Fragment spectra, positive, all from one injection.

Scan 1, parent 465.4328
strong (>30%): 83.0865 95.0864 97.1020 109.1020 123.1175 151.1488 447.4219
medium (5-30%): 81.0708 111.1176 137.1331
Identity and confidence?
The ion is C30H57O3+. (p = 0.97). It comes off at 512 s.
Peak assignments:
- 447.4219 C30H55O2+ loss of H2O
- 151.1488 C11H19+
- 137.1331 C10H17+
- 123.1175 C9H15+
- 111.1176 C8H15+
- 109.1020 C8H13+
- 97.1020 C7H13+
- 95.0864 C7H11+
- 83.0865 C6H11+
- 81.0708 C6H9+

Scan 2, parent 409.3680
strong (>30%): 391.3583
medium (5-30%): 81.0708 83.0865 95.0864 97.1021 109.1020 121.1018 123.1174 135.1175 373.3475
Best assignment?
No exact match. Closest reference: FA 22:1 ([M+H]+ 339.3258), shifted by +70.0419 (+C4H6O). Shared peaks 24, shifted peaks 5. Likely C26H48O3, observed as [M+H]+. The formula is firmer than the structure. It comes off at 503 s.
Peak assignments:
- 391.3583 C26H47O2+ loss of H2O
- 373.3475 C26H45O+ loss of 2 H2O
- 135.1175 C10H15+
- 123.1174 C9H15+
- 121.1018 C9H13+
- 109.1020 C8H13+
- 97.1021 C7H13+
- 95.0864 C7H11+
- 83.0865 C6H11+
- 81.0708 C6H9+

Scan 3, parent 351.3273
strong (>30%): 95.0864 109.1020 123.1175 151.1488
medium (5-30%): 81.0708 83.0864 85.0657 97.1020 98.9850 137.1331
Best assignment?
C23H43O2+; most likely C23H42O2 as [M+H]+. No structure assigned. (p = 0.76). It comes off at 483 s.
Peak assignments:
- 151.1488 C11H19+
- 137.1331 C10H17+
- 123.1175 C9H15+
- 109.1020 C8H13+
- 97.1020 C7H13+
- 95.0864 C7H11+
- 85.0657 C5H9O+
- 83.0864 C6H11+
- 81.0708 C6H9+

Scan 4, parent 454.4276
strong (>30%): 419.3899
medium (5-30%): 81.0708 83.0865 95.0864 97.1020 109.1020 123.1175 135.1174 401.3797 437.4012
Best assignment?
Formula C28H55NO3 ([M+H]+), rings plus double bonds: 2. No structure assigned. It comes off at 518 s.
Peak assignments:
- 437.4012 C28H53O3+ loss of NH3
- 419.3899 C28H51O2+ loss of H2O + NH3
- 401.3797 C28H49O+ loss of 2 H2O + NH3
- 135.1174 C10H15+
- 123.1175 C9H15+
- 109.1020 C8H13+
- 97.1020 C7H13+
- 95.0864 C7H11+
- 83.0865 C6H11+
- 81.0708 C6H9+

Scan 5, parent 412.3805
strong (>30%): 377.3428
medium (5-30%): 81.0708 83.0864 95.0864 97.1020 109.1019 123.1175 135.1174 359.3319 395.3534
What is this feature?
C25H50NO3+; most likely C25H46O3 as [M+NH4]+. No structure assigned. (p = 0.82). It comes off at 491 s.
Peak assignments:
- 395.3534 C25H47O3+ loss of NH3
- 377.3428 C25H45O2+ loss of H2O + NH3
- 359.3319 C25H43O+ loss of 2 H2O + NH3
- 135.1174 C10H15+
- 123.1175 C9H15+
- 109.1019 C8H13+
- 97.1020 C7H13+
- 95.0864 C7H11+
- 83.0864 C6H11+
- 81.0708 C6H9+

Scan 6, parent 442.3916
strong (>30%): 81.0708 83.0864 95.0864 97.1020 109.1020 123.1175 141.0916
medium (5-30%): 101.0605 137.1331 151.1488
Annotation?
C26H52NO4+; most likely C26H48O4 as [M+NH4]+. No structure assigned. (p = 0.93). It comes off at 479 s.
Peak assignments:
- 151.1488 C11H19+
- 141.0916 C8H13O2+
- 137.1331 C10H17+
- 123.1175 C9H15+
- 109.1020 C8H13+
- 101.0605 C5H9O2+
- 97.1020 C7H13+
- 95.0864 C7H11+
- 83.0864 C6H11+
- 81.0708 C6H9+

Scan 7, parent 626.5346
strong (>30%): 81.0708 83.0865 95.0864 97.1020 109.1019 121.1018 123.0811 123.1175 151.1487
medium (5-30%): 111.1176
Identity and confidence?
C37H72NO6+; most likely C37H68O6 as [M+NH4]+. No structure assigned. (p = 0.99). It comes off at 504 s.
Peak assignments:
- 151.1487 C11H19+
- 123.1175 C9H15+
- 123.0811 C8H11O+
- 121.1018 C9H13+
- 111.1176 C8H15+
- 109.1019 C8H13+
- 97.1020 C7H13+
- 95.0864 C7H11+
- 83.0865 C6H11+
- 81.0708 C6H9+

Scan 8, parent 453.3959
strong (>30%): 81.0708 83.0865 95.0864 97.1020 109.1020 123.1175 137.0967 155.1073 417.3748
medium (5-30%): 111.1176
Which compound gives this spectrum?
C28H53O4+; most likely C28H52O4 as [M+H]+. No structure assigned. (p = 0.83). It comes off at 484 s.
Peak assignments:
- 417.3748 C28H49O2+ loss of 2 H2O
- 155.1073 C9H15O2+
- 137.0967 C9H13O+
- 123.1175 C9H15+
- 111.1176 C8H15+
- 109.1020 C8H13+
- 97.1020 C7H13+
- 95.0864 C7H11+
- 83.0865 C6H11+
- 81.0708 C6H9+

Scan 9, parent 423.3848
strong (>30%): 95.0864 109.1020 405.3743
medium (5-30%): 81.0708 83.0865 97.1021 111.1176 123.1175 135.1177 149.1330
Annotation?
Best ion formula, uncertain: C27H51O3+. (p = 0.81). It comes off at 510 s.
Peak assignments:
- 405.3743 C27H49O2+ loss of H2O
- 149.1330 C11H17+
- 135.1177 C10H15+
- 123.1175 C9H15+
- 111.1176 C8H15+
- 109.1020 C8H13+
- 97.1021 C7H13+
- 95.0864 C7H11+
- 83.0865 C6H11+
- 81.0708 C6H9+

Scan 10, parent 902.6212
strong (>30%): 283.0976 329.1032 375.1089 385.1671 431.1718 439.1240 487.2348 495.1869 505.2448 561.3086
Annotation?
Unassigned. It comes off at 531 s.

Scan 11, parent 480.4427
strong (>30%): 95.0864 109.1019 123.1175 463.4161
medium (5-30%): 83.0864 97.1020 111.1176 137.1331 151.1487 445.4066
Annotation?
Best ion formula, uncertain: C30H58NO3+. This ion alone may not settle the call. (p = 0.85). It comes off at 504 s.
Peak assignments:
- 463.4161 C30H55O3+ loss of NH3
- 445.4066 C30H53O2+ loss of H2O + NH3
- 151.1487 C11H19+
- 137.1331 C10H17+
- 123.1175 C9H15+
- 111.1176 C8H15+
- 109.1019 C8H13+
- 97.1020 C7H13+
- 95.0864 C7H11+
- 83.0864 C6H11+

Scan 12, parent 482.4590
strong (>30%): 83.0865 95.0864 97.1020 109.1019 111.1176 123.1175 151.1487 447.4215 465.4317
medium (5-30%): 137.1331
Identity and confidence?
The ion is C30H60NO3+. (p = 0.99). It comes off at 512 s.
Peak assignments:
- 465.4317 C30H57O3+ loss of NH3
- 447.4215 C30H55O2+ loss of H2O + NH3
- 151.1487 C11H19+
- 137.1331 C10H17+
- 123.1175 C9H15+
- 111.1176 C8H15+
- 109.1019 C8H13+
- 97.1020 C7H13+
- 95.0864 C7H11+
- 83.0865 C6H11+

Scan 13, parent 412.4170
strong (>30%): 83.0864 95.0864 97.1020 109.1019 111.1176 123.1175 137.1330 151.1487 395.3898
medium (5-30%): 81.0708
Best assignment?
C26H54NO2+; most likely C26H50O2 as [M+NH4]+. No structure assigned. (p = 0.92). It comes off at 507 s.
Peak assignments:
- 395.3898 C26H51O2+ loss of NH3
- 151.1487 C11H19+
- 137.1330 C10H17+
- 123.1175 C9H15+
- 111.1176 C8H15+
- 109.1019 C8H13+
- 97.1020 C7H13+
- 95.0864 C7H11+
- 83.0864 C6H11+
- 81.0708 C6H9+

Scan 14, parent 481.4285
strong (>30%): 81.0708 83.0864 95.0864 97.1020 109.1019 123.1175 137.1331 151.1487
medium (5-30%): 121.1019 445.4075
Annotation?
The ion is C30H57O4+. (p = 0.99). It comes off at 501 s.
Peak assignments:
- 445.4075 C30H53O2+ loss of 2 H2O
- 151.1487 C11H19+
- 137.1331 C10H17+
- 123.1175 C9H15+
- 121.1019 C9H13+
- 109.1019 C8H13+
- 97.1020 C7H13+
- 95.0864 C7H11+
- 83.0864 C6H11+
- 81.0708 C6H9+

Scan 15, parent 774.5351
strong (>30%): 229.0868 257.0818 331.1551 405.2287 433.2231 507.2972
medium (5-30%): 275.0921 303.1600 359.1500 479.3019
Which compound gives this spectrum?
Unknown. It comes off at 513 s.

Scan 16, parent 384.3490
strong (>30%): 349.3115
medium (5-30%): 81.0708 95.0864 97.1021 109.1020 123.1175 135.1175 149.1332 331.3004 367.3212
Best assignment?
C23H46NO3+; most likely C23H42O3 as [M+NH4]+. No structure assigned. (p = 0.94). It comes off at 475 s.
Peak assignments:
- 367.3212 C23H43O3+ loss of NH3
- 349.3115 C23H41O2+ loss of H2O + NH3
- 331.3004 C23H39O+ loss of 2 H2O + NH3
- 149.1332 C11H17+
- 135.1175 C10H15+
- 123.1175 C9H15+
- 109.1020 C8H13+
- 97.1021 C7H13+
- 95.0864 C7H11+
- 81.0708 C6H9+

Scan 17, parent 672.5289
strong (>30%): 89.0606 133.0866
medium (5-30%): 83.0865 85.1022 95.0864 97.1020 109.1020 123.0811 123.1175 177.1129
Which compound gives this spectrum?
C34H74NO11+; most likely C34H70O11 as [M+NH4]+. No structure assigned. (p = 0.95). It comes off at 478 s.
Candidates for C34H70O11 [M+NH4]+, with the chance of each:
- CCCCCCCCCCCCCCOCCOCCOCCOCCOCCOCCOCCOCCOCCOCCO, p=0.50
- none of these, p=0.50
Peak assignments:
- 177.1129 C8H17O4+
- 133.0866 C6H13O3+
- 123.1175 C9H15+
- 123.0811 C8H11O+
- 109.1020 C8H13+
- 97.1020 C7H13+
- 95.0864 C7H11+
- 89.0606 C4H9O2+
- 85.1022 C6H13+
- 83.0865 C6H11+

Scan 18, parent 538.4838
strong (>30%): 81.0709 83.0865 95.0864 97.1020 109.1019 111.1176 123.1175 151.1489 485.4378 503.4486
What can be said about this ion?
C33H64NO4+; most likely C33H60O4 as [M+NH4]+. No structure assigned. (p = 1.00). It comes off at 515 s.
Peak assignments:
- 503.4486 C33H59O3+ loss of H2O + NH3
- 485.4378 C33H57O2+ loss of 2 H2O + NH3
- 151.1489 C11H19+
- 123.1175 C9H15+
- 111.1176 C8H15+
- 109.1019 C8H13+
- 97.1020 C7H13+
- 95.0864 C7H11+
- 83.0865 C6H11+
- 81.0709 C6H9+

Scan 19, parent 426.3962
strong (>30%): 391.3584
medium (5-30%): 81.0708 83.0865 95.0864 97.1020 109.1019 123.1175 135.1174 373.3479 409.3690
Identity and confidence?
C26H52NO3+; most likely C26H48O3 as [M+NH4]+. No structure assigned. (p = 0.95). It comes off at 496 s.
Peak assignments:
- 409.3690 C26H49O3+ loss of NH3
- 391.3584 C26H47O2+ loss of H2O + NH3
- 373.3479 C26H45O+ loss of 2 H2O + NH3
- 135.1174 C10H15+
- 123.1175 C9H15+
- 109.1019 C8H13+
- 97.1020 C7H13+
- 95.0864 C7H11+
- 83.0865 C6H11+
- 81.0708 C6H9+

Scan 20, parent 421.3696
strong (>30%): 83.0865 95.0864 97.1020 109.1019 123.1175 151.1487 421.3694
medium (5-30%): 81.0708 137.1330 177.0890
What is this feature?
The ion is C27H49O3+. (p = 0.95). It comes off at 484 s.
Peak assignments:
- 421.3694 C27H49O3+ precursor
- 151.1487 C11H19+
- 137.1330 C10H17+
- 123.1175 C9H15+
- 109.1019 C8H13+
- 97.1020 C7H13+
- 95.0864 C7H11+
- 83.0865 C6H11+
- 81.0708 C6H9+

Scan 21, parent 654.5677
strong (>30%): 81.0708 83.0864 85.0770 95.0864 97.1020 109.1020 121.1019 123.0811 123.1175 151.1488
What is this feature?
C39H76NO6+; most likely C39H72O6 as [M+NH4]+. No structure assigned. (p = 0.99). It comes off at 521 s.
Peak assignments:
- 151.1488 C11H19+
- 123.1175 C9H15+
- 123.0811 C8H11O+
- 121.1019 C9H13+
- 109.1020 C8H13+
- 97.1020 C7H13+
- 95.0864 C7H11+
- 83.0864 C6H11+
- 81.0708 C6H9+

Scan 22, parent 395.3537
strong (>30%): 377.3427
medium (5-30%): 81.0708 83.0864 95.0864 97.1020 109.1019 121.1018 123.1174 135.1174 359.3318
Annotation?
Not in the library, but it fragments like FA 22:1 offset by +56.0262 = +C3H4O. 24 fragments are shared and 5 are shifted. That gives C25H46O3 ([M+H]+). The scaffold is a hypothesis. It comes off at 491 s.
Peak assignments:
- 377.3427 C25H45O2+ loss of H2O
- 359.3318 C25H43O+ loss of 2 H2O
- 135.1174 C10H15+
- 123.1174 C9H15+
- 121.1018 C9H13+
- 109.1019 C8H13+
- 97.1020 C7H13+
- 95.0864 C7H11+
- 83.0864 C6H11+
- 81.0708 C6H9+

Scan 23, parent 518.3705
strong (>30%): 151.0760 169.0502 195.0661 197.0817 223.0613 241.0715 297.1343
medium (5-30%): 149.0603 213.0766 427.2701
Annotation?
C27H52NO8+; most likely C27H48O8 as [M+NH4]+. No structure assigned. (p = 0.95). It comes off at 478 s.
Peak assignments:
- 241.0715 C11H13O6+
- 223.0613 C11H11O5+
- 213.0766 C10H13O5+
- 197.0817 C10H13O4+
- 195.0661 C10H11O4+
- 169.0502 C8H9O4+
- 151.0760 C9H11O2+
- 149.0603 C9H9O2+

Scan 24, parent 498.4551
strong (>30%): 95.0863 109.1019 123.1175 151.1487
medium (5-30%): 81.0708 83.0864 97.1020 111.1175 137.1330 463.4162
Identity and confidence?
C30H60NO4+; most likely C30H56O4 as [M+NH4]+. No structure assigned. (p = 0.95). It comes off at 496 s.
Peak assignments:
- 463.4162 C30H55O3+ loss of H2O + NH3
- 151.1487 C11H19+
- 137.1330 C10H17+
- 123.1175 C9H15+
- 111.1175 C8H15+
- 109.1019 C8H13+
- 97.1020 C7H13+
- 95.0863 C7H11+
- 83.0864 C6H11+
- 81.0708 C6H9+

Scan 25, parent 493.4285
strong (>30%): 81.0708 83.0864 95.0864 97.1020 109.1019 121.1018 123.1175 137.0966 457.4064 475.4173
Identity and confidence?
The ion is C31H57O4+. (p = 0.99). It comes off at 493 s.
Peak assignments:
- 475.4173 C31H55O3+ loss of H2O
- 457.4064 C31H53O2+ loss of 2 H2O
- 137.0966 C9H13O+
- 123.1175 C9H15+
- 121.1018 C9H13+
- 109.1019 C8H13+
- 97.1020 C7H13+
- 95.0864 C7H11+
- 83.0864 C6H11+
- 81.0708 C6H9+

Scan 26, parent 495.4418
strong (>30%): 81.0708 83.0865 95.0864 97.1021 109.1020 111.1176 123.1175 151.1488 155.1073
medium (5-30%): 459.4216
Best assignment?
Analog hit: MG 24:1 | [M+H]+ | delta +54.0470 | +C4H6. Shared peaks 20, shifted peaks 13. So [M+H]+ of C31H58O4. Treat the relationship as a lead only. It comes off at 507 s.
Peak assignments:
- 151.1488 C11H19+
- 123.1175 C9H15+
- 111.1176 C8H15+
- 109.1020 C8H13+
- 97.1021 C7H13+
- 95.0864 C7H11+
- 83.0865 C6H11+
- 81.0708 C6H9+

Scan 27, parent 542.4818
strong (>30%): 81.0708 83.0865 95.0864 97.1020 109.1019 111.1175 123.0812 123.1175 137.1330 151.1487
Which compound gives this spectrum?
C32H64NO5+; most likely C32H60O5 as [M+NH4]+. No structure assigned. (p = 0.91). It comes off at 498 s.
Peak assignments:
- 151.1487 C11H19+
- 137.1330 C10H17+
- 123.1175 C9H15+
- 123.0812 C8H11O+
- 111.1175 C8H15+
- 109.1019 C8H13+
- 97.1020 C7H13+
- 95.0864 C7H11+
- 83.0865 C6H11+
- 81.0708 C6H9+

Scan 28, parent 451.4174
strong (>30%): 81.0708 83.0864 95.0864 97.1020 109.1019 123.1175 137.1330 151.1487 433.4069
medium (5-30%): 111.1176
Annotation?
Best ion formula, uncertain: C29H55O3+. (p = 0.86). It comes off at 503 s.
Peak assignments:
- 433.4069 C29H53O2+ loss of H2O
- 151.1487 C11H19+
- 137.1330 C10H17+
- 123.1175 C9H15+
- 111.1176 C8H15+
- 109.1019 C8H13+
- 97.1020 C7H13+
- 95.0864 C7H11+
- 83.0864 C6H11+
- 81.0708 C6H9+

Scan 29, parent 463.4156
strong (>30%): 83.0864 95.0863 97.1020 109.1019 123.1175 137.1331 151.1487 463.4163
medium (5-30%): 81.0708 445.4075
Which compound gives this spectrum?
Best ion formula, uncertain: C30H55O3+. (p = 0.88). It comes off at 504 s.
Peak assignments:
- 463.4163 C30H55O3+ precursor
- 445.4075 C30H53O2+ loss of H2O
- 151.1487 C11H19+
- 137.1331 C10H17+
- 123.1175 C9H15+
- 109.1019 C8H13+
- 97.1020 C7H13+
- 95.0863 C7H11+
- 83.0864 C6H11+
- 81.0708 C6H9+

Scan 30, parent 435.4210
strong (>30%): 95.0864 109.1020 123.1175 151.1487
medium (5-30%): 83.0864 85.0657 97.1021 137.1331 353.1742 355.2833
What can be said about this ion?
The ion is C29H55O2+. (p = 0.96). It comes off at 536 s.
Peak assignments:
- 151.1487 C11H19+
- 137.1331 C10H17+
- 123.1175 C9H15+
- 109.1020 C8H13+
- 97.1021 C7H13+
- 95.0864 C7H11+
- 85.0657 C5H9O+
- 83.0864 C6H11+

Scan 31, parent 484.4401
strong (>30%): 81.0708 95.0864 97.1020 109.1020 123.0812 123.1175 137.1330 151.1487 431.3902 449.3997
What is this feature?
C29H58NO4+; most likely C29H54O4 as [M+NH4]+. No structure assigned. (p = 0.93). It comes off at 490 s.
Peak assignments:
- 449.3997 C29H53O3+ loss of H2O + NH3
- 431.3902 C29H51O2+ loss of 2 H2O + NH3
- 151.1487 C11H19+
- 137.1330 C10H17+
- 123.1175 C9H15+
- 123.0812 C8H11O+
- 109.1020 C8H13+
- 97.1020 C7H13+
- 95.0864 C7H11+
- 81.0708 C6H9+

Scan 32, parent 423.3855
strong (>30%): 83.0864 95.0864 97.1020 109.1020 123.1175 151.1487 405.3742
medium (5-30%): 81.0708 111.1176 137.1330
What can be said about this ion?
The ion is C27H51O3+. (p = 0.93). It comes off at 489 s.
Peak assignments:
- 405.3742 C27H49O2+ loss of H2O
- 151.1487 C11H19+
- 137.1330 C10H17+
- 123.1175 C9H15+
- 111.1176 C8H15+
- 109.1020 C8H13+
- 97.1020 C7H13+
- 95.0864 C7H11+
- 83.0864 C6H11+
- 81.0708 C6H9+

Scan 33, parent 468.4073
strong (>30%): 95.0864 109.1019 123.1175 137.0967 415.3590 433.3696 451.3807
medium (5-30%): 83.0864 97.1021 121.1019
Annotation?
The ion is C28H54NO4+. (p = 0.99). It comes off at 478 s.
Peak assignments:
- 451.3807 C28H51O4+ loss of NH3
- 433.3696 C28H49O3+ loss of H2O + NH3
- 415.3590 C28H47O2+ loss of 2 H2O + NH3
- 137.0967 C9H13O+
- 123.1175 C9H15+
- 121.1019 C9H13+
- 109.1019 C8H13+
- 97.1021 C7H13+
- 95.0864 C7H11+
- 83.0864 C6H11+

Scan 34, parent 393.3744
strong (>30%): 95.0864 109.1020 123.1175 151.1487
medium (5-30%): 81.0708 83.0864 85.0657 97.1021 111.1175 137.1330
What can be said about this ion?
The ion is C26H49O2+. (p = 0.97). It comes off at 504 s.
Peak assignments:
- 151.1487 C11H19+
- 137.1330 C10H17+
- 123.1175 C9H15+
- 111.1175 C8H15+
- 109.1020 C8H13+
- 97.1021 C7H13+
- 95.0864 C7H11+
- 85.0657 C5H9O+
- 83.0864 C6H11+
- 81.0708 C6H9+

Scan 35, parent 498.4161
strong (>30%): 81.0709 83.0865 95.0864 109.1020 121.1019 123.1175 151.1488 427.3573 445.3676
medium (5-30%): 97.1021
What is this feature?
C29H56NO5+; most likely C29H52O5 as [M+NH4]+. No structure assigned. (p = 0.96). It comes off at 474 s.
Peak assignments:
- 151.1488 C11H19+
- 123.1175 C9H15+
- 121.1019 C9H13+
- 109.1020 C8H13+
- 97.1021 C7H13+
- 95.0864 C7H11+
- 83.0865 C6H11+
- 81.0709 C6H9+

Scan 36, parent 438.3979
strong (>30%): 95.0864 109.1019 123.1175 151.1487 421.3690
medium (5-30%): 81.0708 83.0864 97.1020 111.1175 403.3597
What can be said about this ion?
C27H52NO3+; most likely C27H48O3 as [M+NH4]+. No structure assigned. (p = 0.97). It comes off at 485 s.
Peak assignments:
- 421.3690 C27H49O3+ loss of NH3
- 403.3597 C27H47O2+ loss of H2O + NH3
- 151.1487 C11H19+
- 123.1175 C9H15+
- 111.1175 C8H15+
- 109.1019 C8H13+
- 97.1020 C7H13+
- 95.0864 C7H11+
- 83.0864 C6H11+
- 81.0708 C6H9+

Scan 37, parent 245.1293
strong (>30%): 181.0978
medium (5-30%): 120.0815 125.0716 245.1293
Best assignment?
The ion is C14H17N2O2+. (p = 1.00). It comes off at 519 s.
Peak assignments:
- 245.1293 C14H17N2O2+ precursor
- 181.0978 C9H13N2O2+ loss of C5H4
- 125.0716 C6H9N2O+ loss of C8H8O
- 120.0815 C8H10N+ loss of C6H7NO2

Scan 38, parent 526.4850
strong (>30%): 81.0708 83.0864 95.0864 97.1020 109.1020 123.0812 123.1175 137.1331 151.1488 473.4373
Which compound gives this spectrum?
The ion is C32H64NO4+. (p = 0.92). It comes off at 516 s.
Peak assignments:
- 473.4373 C32H57O2+ loss of 2 H2O + NH3
- 151.1488 C11H19+
- 137.1331 C10H17+
- 123.1175 C9H15+
- 123.0812 C8H11O+
- 109.1020 C8H13+
- 97.1020 C7H13+
- 95.0864 C7H11+
- 83.0864 C6H11+
- 81.0708 C6H9+

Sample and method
Listed for the study as a whole: Epicoccum, Bacillus
MS platform: Q Exactive
Preparation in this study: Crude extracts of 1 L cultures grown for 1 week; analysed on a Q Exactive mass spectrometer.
Run details: material: crude extract of culture; time: 1 week
Dataset: Florida Citrus Strains crude extracts - 02212020
